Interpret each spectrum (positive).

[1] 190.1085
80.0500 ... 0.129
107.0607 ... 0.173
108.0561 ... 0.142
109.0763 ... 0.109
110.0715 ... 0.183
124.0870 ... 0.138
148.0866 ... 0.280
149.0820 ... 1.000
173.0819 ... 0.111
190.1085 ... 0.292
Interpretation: Ion formula C9H12N5+; adduct and structure open. (p = 0.97). Eluted at 6.8 min.
Peak assignments: 190.1085 precursor; 173.0819 C9H9N4+ (NH3 lost); 149.0820 C7H9N4+ (C2H3N lost); 148.0866 C8H10N3+ (CH2N2 lost); 124.0870 C6H10N3+ (C3H2N2 lost); 110.0715 C5H8N3+ (C4H4N2 lost); 109.0763 C6H9N2+ (C3H3N3 lost); 108.0561 C5H6N3+ (C4H6N2 lost); 107.0607 C6H7N2+ (C3H5N3 lost); 80.0500 C5H6N+ (C4H6N4 lost)

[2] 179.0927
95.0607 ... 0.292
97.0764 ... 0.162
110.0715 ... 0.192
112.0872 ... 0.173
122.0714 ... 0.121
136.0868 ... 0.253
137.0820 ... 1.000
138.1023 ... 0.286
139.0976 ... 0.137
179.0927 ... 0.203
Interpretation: Ion formula C8H11N4O+; adduct and structure open. (p = 0.96). Eluted at 6.8 min.
Peak assignments: 179.0927 precursor; 137.0820 C6H9N4+ (C2H2O lost); 136.0868 C7H10N3+ (HNCO lost); 122.0714 C6H8N3+ (C2H3NO lost); 112.0872 C5H10N3+ (C3HNO lost); 110.0715 C5H8N3+ (C3H3NO lost); 97.0764 C5H9N2+ (C3H2N2O lost); 95.0607 C5H7N2+ (C3H4N2O lost)

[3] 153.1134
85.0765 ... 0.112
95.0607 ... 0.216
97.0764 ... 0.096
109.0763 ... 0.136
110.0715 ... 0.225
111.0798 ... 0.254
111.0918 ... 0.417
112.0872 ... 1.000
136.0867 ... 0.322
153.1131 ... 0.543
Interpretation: Ion formula C7H13N4+; adduct and structure open. (p = 1.00). Eluted at 6.8 min.
Peak assignments: 153.1131 precursor; 136.0867 C7H10N3+ (NH3 lost); 112.0872 C5H10N3+ (C2H3N lost); 111.0918 C6H11N2+ (CH2N2 lost); 110.0715 C5H8N3+ (C2H5N lost); 109.0763 C6H9N2+ (CH4N2 lost); 97.0764 C5H9N2+ (C2H4N2 lost); 95.0607 C5H7N2+ (C2H6N2 lost); 85.0765 C4H9N2+ (C3H4N2 lost)

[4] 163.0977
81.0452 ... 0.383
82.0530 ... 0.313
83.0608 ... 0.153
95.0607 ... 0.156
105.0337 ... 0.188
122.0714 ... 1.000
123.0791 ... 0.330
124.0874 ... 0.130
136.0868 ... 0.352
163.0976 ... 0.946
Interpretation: Ion formula C8H11N4+; adduct and structure open. (p = 1.00). Eluted at 6.9 min.
Peak assignments: 163.0976 precursor; 136.0868 C7H10N3+ (HCN lost); 124.0874 C6H10N3+ (C2HN lost); 122.0714 C6H8N3+ (C2H3N lost); 95.0607 C5H7N2+ (C3H4N2 lost); 83.0608 C4H7N2+ (C4H4N2 lost); 81.0452 C4H5N2+ (C4H6N2 lost)

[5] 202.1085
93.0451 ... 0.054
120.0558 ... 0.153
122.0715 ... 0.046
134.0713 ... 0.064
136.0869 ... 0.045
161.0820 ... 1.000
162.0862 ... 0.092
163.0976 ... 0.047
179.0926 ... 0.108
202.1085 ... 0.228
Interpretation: Ion formula C10H12N5+; adduct and structure open. (p = 0.99). Eluted at 6.9 min.
Peak assignments: 202.1085 precursor; 163.0976 C8H11N4+ (C2HN lost); 161.0820 C8H9N4+ (C2H3N lost); 136.0869 C7H10N3+ (C3H2N2 lost); 134.0713 C7H8N3+ (C3H4N2 lost); 122.0715 C6H8N3+ (C4H4N2 lost); 120.0558 C6H6N3+ (C4H6N2 lost); 93.0451 C5H5N2+ (C5H7N3 lost)

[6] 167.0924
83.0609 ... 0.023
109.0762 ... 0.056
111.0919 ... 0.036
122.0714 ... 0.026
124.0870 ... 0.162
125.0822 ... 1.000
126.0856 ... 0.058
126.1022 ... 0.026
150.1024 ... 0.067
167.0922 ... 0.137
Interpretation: Ion C7H11N4O+, likely [M+H]+ of C7H10N4O; structure open. (p = 0.95). Eluted at 6.9 min.
Peak assignments: 167.0922 precursor; 125.0822 C5H9N4+ (C2H2O lost); 124.0870 C6H10N3+ (HNCO lost); 109.0762 C6H9N2+ (CH2N2O lost)
Ranked candidates for C7H10N4O [M+H]+: CC(=O)Nc1nc(C)nc(C)n1 (in silico) (6%); CC(=O)Nc1nnc(C)c(C)n1 (in silico) (5%); N-[6-(methylamino)pyrimidin-4-yl]acetamide, CNc1cc(NC(C)=O)ncn1 (4%); none of these (85%)

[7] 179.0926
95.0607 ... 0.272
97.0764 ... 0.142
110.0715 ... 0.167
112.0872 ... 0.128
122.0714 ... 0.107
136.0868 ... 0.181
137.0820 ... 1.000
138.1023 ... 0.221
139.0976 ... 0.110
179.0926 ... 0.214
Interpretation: Ion formula C8H11N4O+; adduct and structure open. (p = 0.96). Eluted at 6.9 min.
Peak assignments: 179.0926 precursor; 137.0820 C6H9N4+ (C2H2O lost); 136.0868 C7H10N3+ (HNCO lost); 122.0714 C6H8N3+ (C2H3NO lost); 112.0872 C5H10N3+ (C3HNO lost); 110.0715 C5H8N3+ (C3H3NO lost); 97.0764 C5H9N2+ (C3H2N2O lost); 95.0607 C5H7N2+ (C3H4N2O lost)

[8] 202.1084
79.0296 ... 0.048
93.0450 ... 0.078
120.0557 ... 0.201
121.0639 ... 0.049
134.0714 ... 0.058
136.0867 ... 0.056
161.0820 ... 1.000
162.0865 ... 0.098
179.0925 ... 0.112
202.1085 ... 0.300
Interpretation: Ion formula C10H12N5+; adduct and structure open. (p = 0.99). Eluted at 7.0 min.
Peak assignments: 202.1085 precursor; 161.0820 C8H9N4+ (C2H3N lost); 136.0867 C7H10N3+ (C3H2N2 lost); 134.0714 C7H8N3+ (C3H4N2 lost); 120.0557 C6H6N3+ (C4H6N2 lost); 93.0450 C5H5N2+ (C5H7N3 lost); 79.0296 C4H3N2+ (C6H9N3 lost)

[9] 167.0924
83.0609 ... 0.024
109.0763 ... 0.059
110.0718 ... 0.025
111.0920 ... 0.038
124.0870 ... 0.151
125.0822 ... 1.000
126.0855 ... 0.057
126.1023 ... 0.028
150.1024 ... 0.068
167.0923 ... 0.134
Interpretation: Ion C7H11N4O+, likely [M+H]+ of C7H10N4O; structure open. Likely class: Organonitrogen compounds. (p = 0.95). Eluted at 7.0 min.
Peak assignments: 167.0923 precursor; 125.0822 C5H9N4+ (C2H2O lost); 124.0870 C6H10N3+ (HNCO lost); 109.0763 C6H9N2+ (CH2N2O lost)
Ranked candidates for C7H10N4O [M+H]+: CC(=O)Nc1nc(C)nc(C)n1 (in silico) (6%); CC(=O)Nc1nnc(C)c(C)n1 (in silico) (5%); N-[6-(methylamino)pyrimidin-4-yl]acetamide, CNc1cc(NC(C)=O)ncn1 (4%); none of these (85%)

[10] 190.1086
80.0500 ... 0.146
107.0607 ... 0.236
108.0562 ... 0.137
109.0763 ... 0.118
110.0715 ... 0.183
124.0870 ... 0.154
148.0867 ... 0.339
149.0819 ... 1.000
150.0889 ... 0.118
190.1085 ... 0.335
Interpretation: Ion formula C9H12N5+; adduct and structure open. (p = 0.97). Eluted at 7.0 min.
Peak assignments: 190.1085 precursor; 149.0819 C7H9N4+ (C2H3N lost); 148.0867 C8H10N3+ (CH2N2 lost); 124.0870 C6H10N3+ (C3H2N2 lost); 110.0715 C5H8N3+ (C4H4N2 lost); 109.0763 C6H9N2+ (C3H3N3 lost); 108.0562 C5H6N3+ (C4H6N2 lost); 107.0607 C6H7N2+ (C3H5N3 lost); 80.0500 C5H6N+ (C4H6N4 lost)

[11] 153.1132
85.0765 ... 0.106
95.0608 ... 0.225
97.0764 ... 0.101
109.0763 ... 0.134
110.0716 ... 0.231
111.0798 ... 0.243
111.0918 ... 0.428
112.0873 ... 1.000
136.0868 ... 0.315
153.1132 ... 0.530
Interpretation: Ion formula C7H13N4+; adduct and structure open. (p = 1.00). Eluted at 7.0 min.
Peak assignments: 153.1132 precursor; 136.0868 C7H10N3+ (NH3 lost); 112.0873 C5H10N3+ (C2H3N lost); 111.0918 C6H11N2+ (CH2N2 lost); 110.0716 C5H8N3+ (C2H5N lost); 109.0763 C6H9N2+ (CH4N2 lost); 97.0764 C5H9N2+ (C2H4N2 lost); 95.0608 C5H7N2+ (C2H6N2 lost); 85.0765 C4H9N2+ (C3H4N2 lost)

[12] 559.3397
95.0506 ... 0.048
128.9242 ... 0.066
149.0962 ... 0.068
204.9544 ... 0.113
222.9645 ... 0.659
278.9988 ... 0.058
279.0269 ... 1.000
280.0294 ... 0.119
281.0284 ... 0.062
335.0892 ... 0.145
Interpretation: Not annotated. Eluted at 7.1 min.

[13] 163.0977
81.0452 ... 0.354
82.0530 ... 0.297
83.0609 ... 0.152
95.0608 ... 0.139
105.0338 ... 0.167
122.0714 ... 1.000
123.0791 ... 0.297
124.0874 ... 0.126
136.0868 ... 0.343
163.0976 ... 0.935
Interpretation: Ion formula C8H11N4+; adduct and structure open. (p = 1.00). Eluted at 7.1 min.
Peak assignments: 163.0976 precursor; 136.0868 C7H10N3+ (HCN lost); 124.0874 C6H10N3+ (C2HN lost); 122.0714 C6H8N3+ (C2H3N lost); 95.0608 C5H7N2+ (C3H4N2 lost); 83.0609 C4H7N2+ (C4H4N2 lost); 81.0452 C4H5N2+ (C4H6N2 lost)

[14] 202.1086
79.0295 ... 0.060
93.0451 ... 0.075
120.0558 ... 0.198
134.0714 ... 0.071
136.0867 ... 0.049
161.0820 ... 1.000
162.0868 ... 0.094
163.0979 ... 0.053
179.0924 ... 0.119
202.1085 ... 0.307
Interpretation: Ion formula C10H12N5+; adduct and structure open. (p = 0.99). Eluted at 7.1 min.
Peak assignments: 202.1085 precursor; 163.0979 C8H11N4+ (C2HN lost); 161.0820 C8H9N4+ (C2H3N lost); 136.0867 C7H10N3+ (C3H2N2 lost); 134.0714 C7H8N3+ (C3H4N2 lost); 120.0558 C6H6N3+ (C4H6N2 lost); 93.0451 C5H5N2+ (C5H7N3 lost); 79.0295 C4H3N2+ (C6H9N3 lost)

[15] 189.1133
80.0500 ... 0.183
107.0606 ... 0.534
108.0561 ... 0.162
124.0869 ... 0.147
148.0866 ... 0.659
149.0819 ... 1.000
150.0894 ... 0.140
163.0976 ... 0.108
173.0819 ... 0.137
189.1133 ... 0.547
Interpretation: Best ion formula, uncertain: C10H13N4+. (p = 0.88). Eluted at 7.1 min.
Peak assignments: 189.1133 precursor; 173.0819 C9H9N4+ (CH4 lost); 163.0976 C8H11N4+ (C2H2 lost); 150.0894 C7H10N4+•; 149.0819 C7H9N4+ (C3H4 lost); 148.0866 C8H10N3+ (C2H3N lost); 124.0869 C6H10N3+ (C4H3N lost); 108.0561 C5H6N3+ (C5H7N lost); 107.0606 C6H7N2+ (C4H6N2 lost); 80.0500 C5H6N+ (C5H7N3 lost)

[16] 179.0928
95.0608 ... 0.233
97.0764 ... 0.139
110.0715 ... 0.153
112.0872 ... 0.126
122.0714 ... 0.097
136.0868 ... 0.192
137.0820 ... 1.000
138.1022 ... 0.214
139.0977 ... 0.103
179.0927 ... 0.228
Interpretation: Ion formula C8H11N4O+; adduct and structure open. (p = 0.96). Eluted at 7.1 min.
Peak assignments: 179.0927 precursor; 137.0820 C6H9N4+ (C2H2O lost); 136.0868 C7H10N3+ (HNCO lost); 122.0714 C6H8N3+ (C2H3NO lost); 112.0872 C5H10N3+ (C3HNO lost); 110.0715 C5H8N3+ (C3H3NO lost); 97.0764 C5H9N2+ (C3H2N2O lost); 95.0608 C5H7N2+ (C3H4N2O lost)

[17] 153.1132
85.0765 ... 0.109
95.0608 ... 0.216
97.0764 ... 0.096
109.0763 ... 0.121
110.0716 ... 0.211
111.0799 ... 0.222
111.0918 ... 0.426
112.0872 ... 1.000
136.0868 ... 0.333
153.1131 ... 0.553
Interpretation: Ion formula C7H13N4+; adduct and structure open. (p = 1.00). Eluted at 7.1 min.
Peak assignments: 153.1131 precursor; 136.0868 C7H10N3+ (NH3 lost); 112.0872 C5H10N3+ (C2H3N lost); 111.0918 C6H11N2+ (CH2N2 lost); 110.0716 C5H8N3+ (C2H5N lost); 109.0763 C6H9N2+ (CH4N2 lost); 97.0764 C5H9N2+ (C2H4N2 lost); 95.0608 C5H7N2+ (C2H6N2 lost); 85.0765 C4H9N2+ (C3H4N2 lost)

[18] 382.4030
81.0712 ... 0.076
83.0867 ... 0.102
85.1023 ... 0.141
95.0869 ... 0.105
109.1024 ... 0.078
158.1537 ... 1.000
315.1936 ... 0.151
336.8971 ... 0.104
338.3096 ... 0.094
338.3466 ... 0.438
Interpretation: Not annotated. Eluted at 7.2 min.

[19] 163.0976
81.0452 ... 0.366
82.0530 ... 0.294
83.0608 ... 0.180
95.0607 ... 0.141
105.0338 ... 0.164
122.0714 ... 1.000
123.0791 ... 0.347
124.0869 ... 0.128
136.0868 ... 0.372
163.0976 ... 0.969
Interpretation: Ion formula C8H11N4+; adduct and structure open. (p = 1.00). Eluted at 7.2 min.
Peak assignments: 163.0976 precursor; 136.0868 C7H10N3+ (HCN lost); 124.0869 C6H10N3+ (C2HN lost); 122.0714 C6H8N3+ (C2H3N lost); 95.0607 C5H7N2+ (C3H4N2 lost); 83.0608 C4H7N2+ (C4H4N2 lost); 81.0452 C4H5N2+ (C4H6N2 lost)

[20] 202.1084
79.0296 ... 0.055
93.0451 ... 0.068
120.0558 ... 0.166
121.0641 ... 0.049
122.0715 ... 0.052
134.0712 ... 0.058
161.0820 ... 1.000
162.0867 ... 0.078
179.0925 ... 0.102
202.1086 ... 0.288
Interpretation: Ion formula C10H12N5+; adduct and structure open. (p = 0.99). Eluted at 7.2 min.
Peak assignments: 202.1086 precursor; 161.0820 C8H9N4+ (C2H3N lost); 134.0712 C7H8N3+ (C3H4N2 lost); 122.0715 C6H8N3+ (C4H4N2 lost); 120.0558 C6H6N3+ (C4H6N2 lost); 93.0451 C5H5N2+ (C5H7N3 lost); 79.0296 C4H3N2+ (C6H9N3 lost)

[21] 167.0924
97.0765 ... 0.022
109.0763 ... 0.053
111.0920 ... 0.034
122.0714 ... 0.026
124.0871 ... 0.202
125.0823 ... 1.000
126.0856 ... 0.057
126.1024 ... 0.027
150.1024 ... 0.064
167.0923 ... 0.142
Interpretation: Ion C7H11N4O+, likely [M+H]+ of C7H10N4O; structure open. (p = 0.95). Eluted at 7.2 min.
Peak assignments: 167.0923 precursor; 125.0823 C5H9N4+ (C2H2O lost); 124.0871 C6H10N3+ (HNCO lost); 109.0763 C6H9N2+ (CH2N2O lost)
Ranked candidates for C7H10N4O [M+H]+: CC(=O)Nc1nc(C)nc(C)n1 (in silico) (6%); CC(=O)Nc1nnc(C)c(C)n1 (in silico) (5%); N-[6-(methylamino)pyrimidin-4-yl]acetamide, CNc1cc(NC(C)=O)ncn1 (4%); none of these (85%)

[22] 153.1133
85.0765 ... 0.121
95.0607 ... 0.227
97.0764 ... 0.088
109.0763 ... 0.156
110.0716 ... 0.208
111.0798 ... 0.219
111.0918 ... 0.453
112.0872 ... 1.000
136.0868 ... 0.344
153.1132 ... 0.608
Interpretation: Ion formula C7H13N4+; adduct and structure open. (p = 1.00). Eluted at 7.2 min.
Peak assignments: 153.1132 precursor; 136.0868 C7H10N3+ (NH3 lost); 112.0872 C5H10N3+ (C2H3N lost); 111.0918 C6H11N2+ (CH2N2 lost); 110.0716 C5H8N3+ (C2H5N lost); 109.0763 C6H9N2+ (CH4N2 lost); 97.0764 C5H9N2+ (C2H4N2 lost); 95.0607 C5H7N2+ (C2H6N2 lost); 85.0765 C4H9N2+ (C3H4N2 lost)

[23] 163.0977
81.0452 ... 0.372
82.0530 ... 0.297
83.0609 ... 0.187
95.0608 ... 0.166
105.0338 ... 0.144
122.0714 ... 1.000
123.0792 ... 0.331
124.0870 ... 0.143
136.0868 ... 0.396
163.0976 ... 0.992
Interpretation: Ion formula C8H11N4+; adduct and structure open. (p = 1.00). Eluted at 7.3 min.
Peak assignments: 163.0976 precursor; 136.0868 C7H10N3+ (HCN lost); 124.0870 C6H10N3+ (C2HN lost); 122.0714 C6H8N3+ (C2H3N lost); 95.0608 C5H7N2+ (C3H4N2 lost); 83.0609 C4H7N2+ (C4H4N2 lost); 81.0452 C4H5N2+ (C4H6N2 lost)

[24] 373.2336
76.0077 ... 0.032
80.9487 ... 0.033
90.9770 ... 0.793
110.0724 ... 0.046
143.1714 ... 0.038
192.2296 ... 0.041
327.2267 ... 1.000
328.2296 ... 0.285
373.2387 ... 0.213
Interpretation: Unassigned. Eluted at 7.3 min.

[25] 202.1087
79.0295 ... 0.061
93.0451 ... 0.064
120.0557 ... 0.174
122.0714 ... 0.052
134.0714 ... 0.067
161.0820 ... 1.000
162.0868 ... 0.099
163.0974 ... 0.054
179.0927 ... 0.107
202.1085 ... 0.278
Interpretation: Ion formula C10H12N5+; adduct and structure open. (p = 0.99). Eluted at 7.3 min.
Peak assignments: 202.1085 precursor; 163.0974 C8H11N4+ (C2HN lost); 161.0820 C8H9N4+ (C2H3N lost); 134.0714 C7H8N3+ (C3H4N2 lost); 122.0714 C6H8N3+ (C4H4N2 lost); 120.0557 C6H6N3+ (C4H6N2 lost); 93.0451 C5H5N2+ (C5H7N3 lost); 79.0295 C4H3N2+ (C6H9N3 lost)

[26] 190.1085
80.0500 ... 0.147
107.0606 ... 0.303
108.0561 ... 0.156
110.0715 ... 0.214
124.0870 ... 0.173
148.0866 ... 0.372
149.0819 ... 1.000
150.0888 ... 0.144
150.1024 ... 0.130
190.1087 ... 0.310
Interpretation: Ion formula C9H12N5+; adduct and structure open. (p = 0.97). Eluted at 7.3 min.
Peak assignments: 190.1087 precursor; 150.1024 C8H12N3+ (CN2 lost); 149.0819 C7H9N4+ (C2H3N lost); 148.0866 C8H10N3+ (CH2N2 lost); 124.0870 C6H10N3+ (C3H2N2 lost); 110.0715 C5H8N3+ (C4H4N2 lost); 108.0561 C5H6N3+ (C4H6N2 lost); 107.0606 C6H7N2+ (C3H5N3 lost); 80.0500 C5H6N+ (C4H6N4 lost)

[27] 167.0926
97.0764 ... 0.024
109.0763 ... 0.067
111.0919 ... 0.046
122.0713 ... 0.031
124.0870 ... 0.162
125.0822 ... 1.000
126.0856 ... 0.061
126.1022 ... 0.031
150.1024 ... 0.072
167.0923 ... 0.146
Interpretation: Ion C7H11N4O+, likely [M+H]+ of C7H10N4O; structure open. (p = 0.95). Eluted at 7.3 min.
Peak assignments: 167.0923 precursor; 125.0822 C5H9N4+ (C2H2O lost); 124.0870 C6H10N3+ (HNCO lost); 111.0919 C6H11N2+ (CN2O lost); 109.0763 C6H9N2+ (CH2N2O lost)
Ranked candidates for C7H10N4O [M+H]+: CC(=O)Nc1nc(C)nc(C)n1 (in silico) (6%); CC(=O)Nc1nnc(C)c(C)n1 (in silico) (5%); N-[6-(methylamino)pyrimidin-4-yl]acetamide, CNc1cc(NC(C)=O)ncn1 (4%); none of these (85%)

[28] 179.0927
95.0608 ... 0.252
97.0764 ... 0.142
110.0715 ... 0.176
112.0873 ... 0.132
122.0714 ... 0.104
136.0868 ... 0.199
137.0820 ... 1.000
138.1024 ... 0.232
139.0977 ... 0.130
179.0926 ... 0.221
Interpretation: Ion formula C8H11N4O+; adduct and structure open. (p = 0.96). Eluted at 7.3 min.
Peak assignments: 179.0926 precursor; 137.0820 C6H9N4+ (C2H2O lost); 136.0868 C7H10N3+ (HNCO lost); 122.0714 C6H8N3+ (C2H3NO lost); 112.0873 C5H10N3+ (C3HNO lost); 110.0715 C5H8N3+ (C3H3NO lost); 97.0764 C5H9N2+ (C3H2N2O lost); 95.0608 C5H7N2+ (C3H4N2O lost)

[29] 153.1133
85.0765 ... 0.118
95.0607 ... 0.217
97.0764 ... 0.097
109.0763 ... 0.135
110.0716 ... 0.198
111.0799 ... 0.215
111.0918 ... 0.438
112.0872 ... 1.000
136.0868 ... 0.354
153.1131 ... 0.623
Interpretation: Ion formula C7H13N4+; adduct and structure open. (p = 1.00). Eluted at 7.3 min.
Peak assignments: 153.1131 precursor; 136.0868 C7H10N3+ (NH3 lost); 112.0872 C5H10N3+ (C2H3N lost); 111.0918 C6H11N2+ (CH2N2 lost); 110.0716 C5H8N3+ (C2H5N lost); 109.0763 C6H9N2+ (CH4N2 lost); 97.0764 C5H9N2+ (C2H4N2 lost); 95.0607 C5H7N2+ (C2H6N2 lost); 85.0765 C4H9N2+ (C3H4N2 lost)

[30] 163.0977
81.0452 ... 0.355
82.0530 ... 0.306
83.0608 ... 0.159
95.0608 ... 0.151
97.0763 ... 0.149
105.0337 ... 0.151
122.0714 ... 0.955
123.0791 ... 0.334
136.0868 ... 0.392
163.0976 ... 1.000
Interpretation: Ion formula C8H11N4+; adduct and structure open. (p = 1.00). Eluted at 7.4 min.
Peak assignments: 163.0976 precursor; 136.0868 C7H10N3+ (HCN lost); 122.0714 C6H8N3+ (C2H3N lost); 97.0763 C5H9N2+ (C3H2N2 lost); 95.0608 C5H7N2+ (C3H4N2 lost); 83.0608 C4H7N2+ (C4H4N2 lost); 81.0452 C4H5N2+ (C4H6N2 lost)

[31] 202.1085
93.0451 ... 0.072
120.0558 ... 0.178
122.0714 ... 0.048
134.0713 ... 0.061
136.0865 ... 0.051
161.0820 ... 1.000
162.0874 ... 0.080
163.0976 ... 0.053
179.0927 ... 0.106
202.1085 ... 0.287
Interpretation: Ion formula C10H12N5+; adduct and structure open. (p = 0.99). Eluted at 7.4 min.
Peak assignments: 202.1085 precursor; 163.0976 C8H11N4+ (C2HN lost); 161.0820 C8H9N4+ (C2H3N lost); 136.0865 C7H10N3+ (C3H2N2 lost); 134.0713 C7H8N3+ (C3H4N2 lost); 122.0714 C6H8N3+ (C4H4N2 lost); 120.0558 C6H6N3+ (C4H6N2 lost); 93.0451 C5H5N2+ (C5H7N3 lost)

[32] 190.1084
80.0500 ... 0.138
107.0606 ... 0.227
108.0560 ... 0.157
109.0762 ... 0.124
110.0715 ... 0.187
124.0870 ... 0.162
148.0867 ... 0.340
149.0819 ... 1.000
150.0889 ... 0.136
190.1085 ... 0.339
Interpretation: Ion formula C9H12N5+; adduct and structure open. (p = 0.97). Eluted at 7.4 min.
Peak assignments: 190.1085 precursor; 149.0819 C7H9N4+ (C2H3N lost); 148.0867 C8H10N3+ (CH2N2 lost); 124.0870 C6H10N3+ (C3H2N2 lost); 110.0715 C5H8N3+ (C4H4N2 lost); 109.0762 C6H9N2+ (C3H3N3 lost); 108.0560 C5H6N3+ (C4H6N2 lost); 107.0606 C6H7N2+ (C3H5N3 lost); 80.0500 C5H6N+ (C4H6N4 lost)

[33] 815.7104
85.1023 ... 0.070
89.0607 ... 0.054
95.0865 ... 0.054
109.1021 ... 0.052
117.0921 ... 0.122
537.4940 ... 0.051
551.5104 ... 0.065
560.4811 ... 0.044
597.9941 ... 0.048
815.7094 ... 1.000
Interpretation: Unknown. Eluted at 7.4 min.

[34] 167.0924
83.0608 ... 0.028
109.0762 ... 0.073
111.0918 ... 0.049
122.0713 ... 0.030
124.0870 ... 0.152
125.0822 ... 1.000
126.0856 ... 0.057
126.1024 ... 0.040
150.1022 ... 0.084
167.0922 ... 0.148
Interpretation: Ion C7H11N4O+, likely [M+H]+ of C7H10N4O; structure open. Likely class: Organonitrogen compounds. (p = 0.95). Eluted at 7.4 min.
Peak assignments: 167.0922 precursor; 125.0822 C5H9N4+ (C2H2O lost); 124.0870 C6H10N3+ (HNCO lost); 111.0918 C6H11N2+ (CN2O lost); 109.0762 C6H9N2+ (CH2N2O lost)
Ranked candidates for C7H10N4O [M+H]+: CC(=O)Nc1nc(C)nc(C)n1 (in silico) (6%); CC(=O)Nc1nnc(C)c(C)n1 (in silico) (5%); N-[6-(methylamino)pyrimidin-4-yl]acetamide, CNc1cc(NC(C)=O)ncn1 (4%); none of these (85%)

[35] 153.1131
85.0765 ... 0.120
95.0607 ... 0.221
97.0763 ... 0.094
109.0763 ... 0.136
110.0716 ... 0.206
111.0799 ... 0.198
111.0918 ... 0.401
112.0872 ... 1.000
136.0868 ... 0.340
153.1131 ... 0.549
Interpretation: Ion formula C7H13N4+; adduct and structure open. (p = 1.00). Eluted at 7.4 min.
Peak assignments: 153.1131 precursor; 136.0868 C7H10N3+ (NH3 lost); 112.0872 C5H10N3+ (C2H3N lost); 111.0918 C6H11N2+ (CH2N2 lost); 110.0716 C5H8N3+ (C2H5N lost); 109.0763 C6H9N2+ (CH4N2 lost); 97.0763 C5H9N2+ (C2H4N2 lost); 95.0607 C5H7N2+ (C2H6N2 lost); 85.0765 C4H9N2+ (C3H4N2 lost)

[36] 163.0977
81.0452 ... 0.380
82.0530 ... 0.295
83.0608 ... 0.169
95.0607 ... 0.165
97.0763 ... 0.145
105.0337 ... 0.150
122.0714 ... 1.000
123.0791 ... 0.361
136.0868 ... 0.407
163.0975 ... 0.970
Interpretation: Ion formula C8H11N4+; adduct and structure open. (p = 1.00). Eluted at 7.5 min.
Peak assignments: 163.0975 precursor; 136.0868 C7H10N3+ (HCN lost); 122.0714 C6H8N3+ (C2H3N lost); 97.0763 C5H9N2+ (C3H2N2 lost); 95.0607 C5H7N2+ (C3H4N2 lost); 83.0608 C4H7N2+ (C4H4N2 lost); 81.0452 C4H5N2+ (C4H6N2 lost)

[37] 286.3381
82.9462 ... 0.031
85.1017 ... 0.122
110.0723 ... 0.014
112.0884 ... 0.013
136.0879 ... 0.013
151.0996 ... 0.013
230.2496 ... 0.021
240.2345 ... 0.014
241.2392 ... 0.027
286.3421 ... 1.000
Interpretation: No annotation. Eluted at 7.5 min.

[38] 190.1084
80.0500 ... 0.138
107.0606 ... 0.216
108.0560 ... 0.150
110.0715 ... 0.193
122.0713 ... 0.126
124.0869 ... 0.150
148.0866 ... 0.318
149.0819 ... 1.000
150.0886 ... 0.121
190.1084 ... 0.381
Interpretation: Ion formula C9H12N5+; adduct and structure open. (p = 0.97). Eluted at 7.5 min.
Peak assignments: 190.1084 precursor; 149.0819 C7H9N4+ (C2H3N lost); 148.0866 C8H10N3+ (CH2N2 lost); 124.0869 C6H10N3+ (C3H2N2 lost); 122.0713 C6H8N3+ (C3H4N2 lost); 110.0715 C5H8N3+ (C4H4N2 lost); 108.0560 C5H6N3+ (C4H6N2 lost); 107.0606 C6H7N2+ (C3H5N3 lost); 80.0500 C5H6N+ (C4H6N4 lost)

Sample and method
Organism: Homo sapiens
Instrument: Q Exactive
Study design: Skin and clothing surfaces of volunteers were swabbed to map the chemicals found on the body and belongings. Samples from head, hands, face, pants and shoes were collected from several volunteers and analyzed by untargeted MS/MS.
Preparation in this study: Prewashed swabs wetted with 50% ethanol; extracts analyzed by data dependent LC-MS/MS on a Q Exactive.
Extract: 50% ethanol swab
Material: skin and surface swab
Study: Wide MS Course Group 1 Person 1.1 through 1.4
Repository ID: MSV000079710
